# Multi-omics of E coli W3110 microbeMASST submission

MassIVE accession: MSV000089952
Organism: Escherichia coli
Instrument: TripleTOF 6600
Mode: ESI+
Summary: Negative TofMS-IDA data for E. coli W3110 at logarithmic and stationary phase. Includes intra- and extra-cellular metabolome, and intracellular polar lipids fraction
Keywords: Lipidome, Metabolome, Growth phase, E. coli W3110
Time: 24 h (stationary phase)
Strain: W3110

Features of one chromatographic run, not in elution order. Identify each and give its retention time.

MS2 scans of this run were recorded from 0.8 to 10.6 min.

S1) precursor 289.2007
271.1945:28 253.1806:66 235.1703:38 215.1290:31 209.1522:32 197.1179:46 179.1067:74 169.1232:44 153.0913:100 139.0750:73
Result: Ion formula C15H29O5+; adduct and structure open. Confidence 0.94. Retention 4.84 min.
Annotated peaks: 139.0750 = C8H11O2+ | 153.0913 = C9H13O2+ | 169.1232 = C10H17O2+ | 209.1522 = C13H21O2+ loss of C2H8O3 | 215.1290 = C11H19O4+ loss of C4H10O | 235.1703 = C15H23O2+ loss of 3 H2O | 253.1806 = C15H25O3+ loss of 2 H2O

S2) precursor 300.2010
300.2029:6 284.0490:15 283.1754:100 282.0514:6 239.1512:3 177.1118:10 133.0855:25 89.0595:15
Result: Best structure, with high confidence: Hexaethylene glycol, OCCOCCOCCOCCOCCOCCO (C12H26O7, [M+NH4]+). Class: Organooxygen compounds. Confidence 0.93. Retention 3.74 min.
Candidates for C12H26O7 [M+NH4]+, with the chance of each: Hexaethylene glycol, OCCOCCOCCOCCOCCOCCO, p=0.93 | other, p=0.07
Annotated peaks: 89.0595 = C4H9O2+ (*CCOCCO) | 133.0855 = C6H13O3+ (*CCOCCOCCO) | 283.1754 = C12H27O7+ loss of NH3 | 300.2029 = precursor

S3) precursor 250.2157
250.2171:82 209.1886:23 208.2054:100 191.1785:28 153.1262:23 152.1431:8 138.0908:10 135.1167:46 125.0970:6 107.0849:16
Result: Ion formula C16H28NO+; adduct and structure open. Confidence 0.99. Retention 7.81 min.
Annotated peaks: 107.0849 = C8H11+ | 125.0970 = C8H13O+ | 135.1167 = C10H15+ | 138.0908 = C8H12NO+ | 152.1431 = C10H18N+ loss of C6H10O | 153.1262 = C10H17O+ loss of C6H11N | 191.1785 = C14H23+ loss of C2H5NO | 208.2054 = C14H26N+ loss of C2H2O | 209.1886 = C14H25O+ loss of C2H3N | 250.2171 = precursor

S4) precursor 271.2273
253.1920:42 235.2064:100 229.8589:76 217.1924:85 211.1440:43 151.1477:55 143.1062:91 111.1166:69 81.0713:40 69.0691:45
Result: Ion formula C16H31O3+; adduct and structure open. Confidence 0.92. Retention 8.12 min.
Annotated peaks: 69.0691 = C5H9+ | 111.1166 = C8H15+ | 143.1062 = C8H15O2+ | 151.1477 = C11H19+ | 235.2064 = C16H27O+ loss of 2 H2O

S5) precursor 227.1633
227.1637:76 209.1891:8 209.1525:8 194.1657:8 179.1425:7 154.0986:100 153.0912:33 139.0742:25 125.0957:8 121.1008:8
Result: Likely formula C13H22O3 ([M+H]+, ion C13H23O3+). Confidence 0.97. Retention 7.76 min.
Annotated peaks: 121.1008 = C9H13+ | 125.0957 = C8H13O+ | 139.0742 = C8H11O2+ loss of C5H12O | 153.0912 = C9H13O2+ loss of C4H10O | 179.1425 = C12H19O+ loss of CH4O2 | 209.1525 = C13H21O2+ loss of H2O | 227.1637 = precursor

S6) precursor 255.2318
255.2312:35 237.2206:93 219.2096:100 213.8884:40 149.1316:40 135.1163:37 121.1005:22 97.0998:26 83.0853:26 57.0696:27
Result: Ion formula C16H31O2+; adduct and structure open. Confidence 1.00. Retention 8.33 min.
Annotated peaks: 57.0696 = C4H9+ | 83.0853 = C6H11+ | 121.1005 = C9H13+ | 135.1163 = C10H15+ | 219.2096 = C16H27+ loss of 2 H2O | 237.2206 = C16H29O+ loss of H2O | 255.2312 = precursor

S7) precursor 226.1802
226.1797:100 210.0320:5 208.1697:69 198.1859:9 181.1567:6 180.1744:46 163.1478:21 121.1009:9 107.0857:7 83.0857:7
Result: Ion formula C13H24NO2+; adduct and structure open. Confidence 0.99. Retention 6.19 min.
Annotated peaks: 83.0857 = C6H11+ | 107.0857 = C8H11+ | 121.1009 = C9H13+ | 163.1478 = C12H19+ loss of CH5NO2 | 180.1744 = C12H22N+ loss of CH2O2 | 198.1859 = C12H24NO+ loss of CO | 208.1697 = C13H22NO+ loss of H2O | 226.1797 = precursor

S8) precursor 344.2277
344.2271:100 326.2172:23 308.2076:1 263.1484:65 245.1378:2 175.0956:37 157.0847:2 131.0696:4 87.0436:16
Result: Ion formula C14H34NO8+; adduct and structure open. Class: Organooxygen compounds. Confidence 0.91. Retention 3.53 min.
Annotated peaks: 87.0436 = C4H7O2+ | 131.0696 = C6H11O3+ | 175.0956 = C8H15O4+ | 263.1484 = C12H23O6+ loss of C2H11NO2 | 326.2172 = C14H32NO7+ loss of H2O | 344.2271 = precursor

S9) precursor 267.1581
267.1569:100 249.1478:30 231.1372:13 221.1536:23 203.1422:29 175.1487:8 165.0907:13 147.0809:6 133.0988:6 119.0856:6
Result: Ion formula C15H23O4+; adduct and structure open. Class: Prenol lipids. Confidence 1.00. Retention 5.63 min.
Annotated peaks: 119.0856 = C9H11+ | 147.0809 = C10H11O+ | 165.0907 = C10H13O2+ | 175.1487 = C13H19+ loss of C2H4O4 | 203.1422 = C14H19O+ loss of CH2O2 + H2O | 221.1536 = C14H21O2+ loss of CH2O2 | 231.1372 = C15H19O2+ loss of 2 H2O | 249.1478 = C15H21O3+ loss of H2O | 267.1569 = precursor

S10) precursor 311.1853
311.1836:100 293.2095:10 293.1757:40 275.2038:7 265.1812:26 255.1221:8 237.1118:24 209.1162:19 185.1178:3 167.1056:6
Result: Likely formula C17H26O5 ([M+H]+, ion C17H27O5+). Confidence 0.87. Retention 7.52 min.
Annotated peaks: 167.1056 = C10H15O2+ | 185.1178 = C10H17O3+ | 209.1162 = C12H17O3+ | 237.1118 = C13H17O4+ loss of C4H10O | 255.1221 = C13H19O5+ loss of C4H8 | 265.1812 = C16H25O3+ loss of CH2O2 | 293.1757 = C17H25O4+ loss of H2O | 311.1836 = precursor

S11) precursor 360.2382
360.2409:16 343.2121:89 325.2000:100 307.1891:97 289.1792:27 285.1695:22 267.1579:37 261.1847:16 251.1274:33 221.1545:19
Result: Likely formula C18H30O6 ([M+NH4]+, ion C18H34NO6+). Confidence 0.99. Retention 5.27 min.
Annotated peaks: 261.1847 = C17H25O2+ loss of CH9NO4 | 267.1579 = C15H23O4+ loss of C3H11NO2 | 285.1695 = C15H25O5+ loss of C3H9NO | 289.1792 = C18H25O3+ loss of H9NO3 | 307.1891 = C18H27O4+ loss of 2 H2O + NH3 | 325.2000 = C18H29O5+ loss of H2O + NH3 | 343.2121 = C18H31O6+ loss of NH3 | 360.2409 = precursor

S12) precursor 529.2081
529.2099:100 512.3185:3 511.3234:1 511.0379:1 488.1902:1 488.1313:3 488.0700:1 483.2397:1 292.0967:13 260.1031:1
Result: Best structure, with high confidence: Asperphenamate, O=C(NC(COC(=O)C(Cc1ccccc1)NC(=O)c1ccccc1)Cc1ccccc1)c1ccccc1 (C32H30N2O4, [M+Na]+). Confidence 0.99. Retention 8.23 min.
Candidates for C32H30N2O4 [M+Na]+, with the chance of each: Asperphenamate, O=C(NC(COC(=O)C(Cc1ccccc1)NC(=O)c1ccccc1)Cc1ccccc1)c1ccccc1, p=0.99 | other, p=0.01
Annotated peaks: 260.1031 = C16H15NNaO+ | 292.0967 = C18H14NO3+ | 529.2099 = precursor

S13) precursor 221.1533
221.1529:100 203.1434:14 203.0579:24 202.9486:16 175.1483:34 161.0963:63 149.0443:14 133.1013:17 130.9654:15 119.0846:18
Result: Ion formula C14H21O2+; adduct and structure open. Confidence 1.00. Retention 5.59 min.
Annotated peaks: 119.0846 = C9H11+ | 133.1013 = C10H13+ loss of C4H8O2 | 161.0963 = C11H13O+ loss of C3H8O | 175.1483 = C13H19+ loss of CH2O2 | 203.1434 = C14H19O+ loss of H2O | 221.1529 = precursor

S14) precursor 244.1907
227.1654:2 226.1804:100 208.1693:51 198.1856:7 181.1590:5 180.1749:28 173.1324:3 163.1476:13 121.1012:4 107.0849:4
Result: Likely formula C13H25NO3 ([M+H]+, ion C13H26NO3+). Class: Fatty Acyls. Confidence 0.97. Retention 6.20 min.
Candidates for C13H25NO3 [M+H]+, with the chance of each: 13-amino-13-oxotridecanoic acid, NC(=O)CCCCCCCCCCCC(=O)O (in silico), p=0.21 | other, p=0.79
Annotated peaks: 107.0849 = C8H11+ | 121.1012 = C9H13+ | 163.1476 = C12H19+ loss of CH7NO3 | 180.1749 = C12H22N+ loss of CH2O2 + H2O | 181.1590 = C12H21O+ loss of CH5NO2 | 198.1856 = C12H24NO+ loss of CH2O2 | 208.1693 = C13H22NO+ loss of 2 H2O | 226.1804 = C13H24NO2+ loss of H2O

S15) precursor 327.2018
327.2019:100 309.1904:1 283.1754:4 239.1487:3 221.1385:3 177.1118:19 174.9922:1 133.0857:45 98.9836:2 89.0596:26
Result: Ion formula C14H31O8+; adduct and structure open. Class: Organooxygen compounds. Confidence 1.00. Retention 3.86 min.
Annotated peaks: 89.0596 = C4H9O2+ | 133.0857 = C6H13O3+ | 177.1118 = C8H17O4+ | 221.1385 = C10H21O5+ | 239.1487 = C10H23O6+ loss of C4H8O2 | 283.1754 = C12H27O7+ loss of C2H4O | 327.2019 = precursor

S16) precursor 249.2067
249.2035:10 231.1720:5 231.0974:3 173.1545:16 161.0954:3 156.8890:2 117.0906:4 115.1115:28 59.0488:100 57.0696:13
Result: Likely formula C13H28O4 ([M+H]+, ion C13H29O4+). Class: Organooxygen compounds. Confidence 0.96. Retention 7.23 min.
Candidates for C13H28O4 [M+H]+, with the chance of each: Tri(propylene glycol) butyl ether, CCCCOCC(C)OCC(C)OCC(C)O, p=0.11 | 2-[2-(2-butoxypropoxy)propoxy]propan-1-ol, CCCCOC(C)COC(C)COC(C)CO, p=0.04 | 3-[3-(3-butoxypropoxy)propoxy]propan-1-ol, CCCCOCCCOCCCOCCCO, p=0.03 | other, p=0.82
Annotated peaks: 57.0696 = C4H9+ | 59.0488 = C3H7O+ | 115.1115 = C7H15O+ | 173.1545 = C10H21O2+ loss of C3H8O2 | 249.2035 = precursor

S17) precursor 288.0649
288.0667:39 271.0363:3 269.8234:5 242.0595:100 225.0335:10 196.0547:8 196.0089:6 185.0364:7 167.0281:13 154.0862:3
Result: Likely formula C10H13N3O5S ([M+H]+, ion C10H14N3O5S+). Class: Carboxylic acids and derivatives. Confidence 0.97. Retention 1.07 min.
Candidates for C10H13N3O5S [M+H]+, with the chance of each: NC(CCc1nc(C(=O)NCC(=O)O)cs1)C(=O)O, p=0.34 | other, p=0.66
Annotated peaks: 167.0281 = C7H7N2OS+ | 185.0364 = C7H9N2O2S+ | 196.0547 = C8H10N3OS+ loss of C2H4O4 | 225.0335 = C9H9N2O3S+ loss of CH5NO2 | 242.0595 = C9H12N3O3S+ loss of CH2O2 | 288.0667 = precursor

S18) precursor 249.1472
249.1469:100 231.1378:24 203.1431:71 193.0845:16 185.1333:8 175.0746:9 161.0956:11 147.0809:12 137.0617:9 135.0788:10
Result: Ion formula C15H21O3+; adduct and structure open. Confidence 0.99. Retention 5.47 min.
Annotated peaks: 147.0809 = C10H11O+ | 161.0956 = C11H13O+ loss of C4H8O2 | 175.0746 = C11H11O2+ loss of C4H10O | 185.1333 = C14H17+ loss of CH2O2 + H2O | 193.0845 = C11H13O3+ loss of C4H8 | 203.1431 = C14H19O+ loss of CH2O2 | 231.1378 = C15H19O2+ loss of H2O | 249.1469 = precursor

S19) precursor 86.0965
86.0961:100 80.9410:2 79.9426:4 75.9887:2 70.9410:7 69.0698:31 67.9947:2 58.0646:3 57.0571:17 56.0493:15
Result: Ion formula C5H12N+; adduct and structure open. Confidence 1.00. Retention 2.65 min.
Annotated peaks: 56.0493 = C3H6N+ loss of C2H6 | 58.0646 = C3H8N+ loss of C2H4 | 69.0698 = C5H9+ loss of NH3 | 86.0961 = precursor

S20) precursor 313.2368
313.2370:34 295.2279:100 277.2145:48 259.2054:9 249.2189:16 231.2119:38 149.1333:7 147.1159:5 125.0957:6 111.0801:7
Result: Tentative composition C18H33O4+. This ion alone may not settle the call. Confidence 0.89. Retention 7.81 min.
Annotated peaks: 111.0801 = C7H11O+ | 125.0957 = C8H13O+ | 147.1159 = C11H15+ | 149.1333 = C11H17+ | 231.2119 = C17H27+ loss of CH6O4 | 259.2054 = C18H27O+ loss of 3 H2O | 277.2145 = C18H29O2+ loss of 2 H2O | 295.2279 = C18H31O3+ loss of H2O | 313.2370 = precursor

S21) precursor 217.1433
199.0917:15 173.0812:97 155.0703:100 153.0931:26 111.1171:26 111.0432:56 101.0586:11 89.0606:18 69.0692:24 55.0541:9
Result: Ion formula C11H21O4+; adduct and structure open. Confidence 0.96. Retention 4.44 min.
Annotated peaks: 55.0541 = C4H7+ | 69.0692 = C5H9+ | 89.0606 = C4H9O2+ | 101.0586 = C5H9O2+ | 111.0432 = C6H7O2+ | 111.1171 = C8H15+ | 155.0703 = C8H11O3+ loss of C3H10O | 173.0812 = C8H13O4+ loss of C3H8

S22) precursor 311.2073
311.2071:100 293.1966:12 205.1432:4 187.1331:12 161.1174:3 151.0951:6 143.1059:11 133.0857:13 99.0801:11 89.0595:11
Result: Likely formula C14H30O7 ([M+H]+, ion C14H31O7+). Confidence 0.94. Retention 4.37 min.
Annotated peaks: 89.0595 = C4H9O2+ | 99.0801 = C6H11O+ | 133.0857 = C6H13O3+ | 143.1059 = C8H15O2+ | 161.1174 = C8H17O3+ | 205.1432 = C10H21O4+ | 293.1966 = C14H29O6+ loss of H2O | 311.2071 = precursor

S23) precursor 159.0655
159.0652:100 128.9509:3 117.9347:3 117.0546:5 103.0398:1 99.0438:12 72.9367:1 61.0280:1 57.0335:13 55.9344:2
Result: Ion formula C7H11O4+; adduct and structure open. Possibly formed in the source. Confidence 1.00. Retention 5.39 min.
Annotated peaks: 57.0335 = C3H5O+ | 61.0280 = C2H5O2+ loss of C5H6O2 | 99.0438 = C5H7O2+ loss of C2H4O2 | 103.0398 = C4H7O3+ loss of C3H4O | 117.0546 = C5H9O3+ loss of C2H2O | 159.0652 = precursor

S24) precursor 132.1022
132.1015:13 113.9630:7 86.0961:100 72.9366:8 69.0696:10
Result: Likely formula C6H13NO2 ([M+H]+, ion C6H14NO2+). Class: Carboxylic acids and derivatives. Confidence 0.98. Retention 2.61 min.
Candidates for C6H13NO2 [M+H]+, with the chance of each: Leucine, CC(C)CC(N)C(=O)O, p=0.30 | Isoleucine, CCC(C)C(N)C(=O)O, p=0.09 | Norleucine, CCCCC(N)C(=O)O, p=0.06 | other, p=0.55
Annotated peaks: 69.0696 = C5H9+ loss of CH5NO2 | 86.0961 = C5H12N+ loss of CH2O2 | 132.1015 = precursor

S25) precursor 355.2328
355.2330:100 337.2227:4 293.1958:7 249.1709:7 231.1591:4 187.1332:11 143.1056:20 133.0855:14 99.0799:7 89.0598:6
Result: Likely formula C16H34O8 ([M+H]+, ion C16H35O8+). Class: Organooxygen compounds. Confidence 0.95. Retention 4.56 min.
Candidates for C16H34O8 [M+H]+, with the chance of each: CCC(CO)(COCCOCCO)COCCOCCOCCO (in silico), p=0.15 | other, p=0.85
Annotated peaks: 89.0598 = C4H9O2+ | 99.0799 = C6H11O+ | 133.0855 = C6H13O3+ | 143.1056 = C8H15O2+ | 187.1332 = C10H19O3+ | 249.1709 = C12H25O5+ | 293.1958 = C14H29O6+ loss of C2H6O2 | 337.2227 = C16H33O7+ loss of H2O | 355.2330 = precursor

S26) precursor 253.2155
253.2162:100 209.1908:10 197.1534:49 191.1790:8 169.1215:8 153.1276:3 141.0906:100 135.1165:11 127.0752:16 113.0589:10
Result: Ion formula C16H29O2+; adduct and structure open. Confidence 0.98. Retention 7.96 min.
Annotated peaks: 113.0589 = C6H9O2+ | 127.0752 = C7H11O2+ | 135.1165 = C10H15+ | 141.0906 = C8H13O2+ | 169.1215 = C10H17O2+ loss of C6H12 | 191.1790 = C14H23+ loss of C2H6O2 | 197.1534 = C12H21O2+ loss of C4H8 | 209.1908 = C14H25O+ loss of C2H4O | 253.2162 = precursor

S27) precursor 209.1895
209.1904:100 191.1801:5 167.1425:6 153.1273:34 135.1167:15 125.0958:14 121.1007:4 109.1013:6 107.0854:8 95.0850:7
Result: Ion formula C14H25O+; adduct and structure open. Confidence 1.00. Retention 7.80 min.
Annotated peaks: 95.0850 = C7H11+ | 107.0854 = C8H11+ | 109.1013 = C8H13+ | 121.1007 = C9H13+ loss of C5H12O | 125.0958 = C8H13O+ loss of C6H12 | 135.1167 = C10H15+ loss of C4H10O | 153.1273 = C10H17O+ loss of C4H8 | 167.1425 = C11H19O+ loss of C3H6 | 191.1801 = C14H23+ loss of H2O | 209.1904 = precursor

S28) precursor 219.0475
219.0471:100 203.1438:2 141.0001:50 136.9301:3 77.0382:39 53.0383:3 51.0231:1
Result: Ion formula C12H11O2S+; adduct and structure open. Class: Benzene and substituted derivatives. Confidence 1.00. Retention 7.11 min.
Annotated peaks: 53.0383 = C4H5+ | 77.0382 = C6H5+ | 141.0001 = C6H5O2S+ loss of C6H6 | 219.0471 = precursor

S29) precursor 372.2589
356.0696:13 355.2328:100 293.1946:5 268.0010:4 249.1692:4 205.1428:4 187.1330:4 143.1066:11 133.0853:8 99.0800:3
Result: Ion formula C16H38NO8+; adduct and structure open. This ion alone may not settle the call. Confidence 0.95. Retention 4.57 min.
Annotated peaks: 133.0853 = C6H13O3+ | 143.1066 = C8H15O2+ | 187.1330 = C10H19O3+ | 293.1946 = C14H29O6+ loss of C2H9NO2 | 355.2328 = C16H35O8+ loss of NH3

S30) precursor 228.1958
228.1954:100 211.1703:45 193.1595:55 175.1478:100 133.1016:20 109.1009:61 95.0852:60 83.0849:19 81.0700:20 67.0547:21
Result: Ion formula C13H26NO2+; adduct and structure open. Class: Fatty Acyls. Confidence 1.00. Retention 6.87 min.
Annotated peaks: 67.0547 = C5H7+ | 81.0700 = C6H9+ | 83.0849 = C6H11+ | 95.0852 = C7H11+ | 109.1009 = C8H13+ | 133.1016 = C10H13+ loss of C3H13NO2 | 175.1478 = C13H19+ loss of 2 H2O + NH3 | 193.1595 = C13H21O+ loss of H2O + NH3 | 211.1703 = C13H23O2+ loss of NH3 | 228.1954 = precursor

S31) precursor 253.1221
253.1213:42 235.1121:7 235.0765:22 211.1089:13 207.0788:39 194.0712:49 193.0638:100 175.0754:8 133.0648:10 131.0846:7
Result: Ion formula C17H17O2+; adduct and structure open. Confidence 0.98. Retention 8.21 min.
Annotated peaks: 131.0846 = C10H11+ | 133.0648 = C9H9O+ | 175.0754 = C11H11O2+ loss of C6H6 | 193.0638 = C14H9O+ loss of C3H8O | 194.0712 = C14H10O+• | 207.0788 = C15H11O+ loss of C2H6O | 235.1121 = C17H15O+ loss of H2O | 253.1213 = precursor
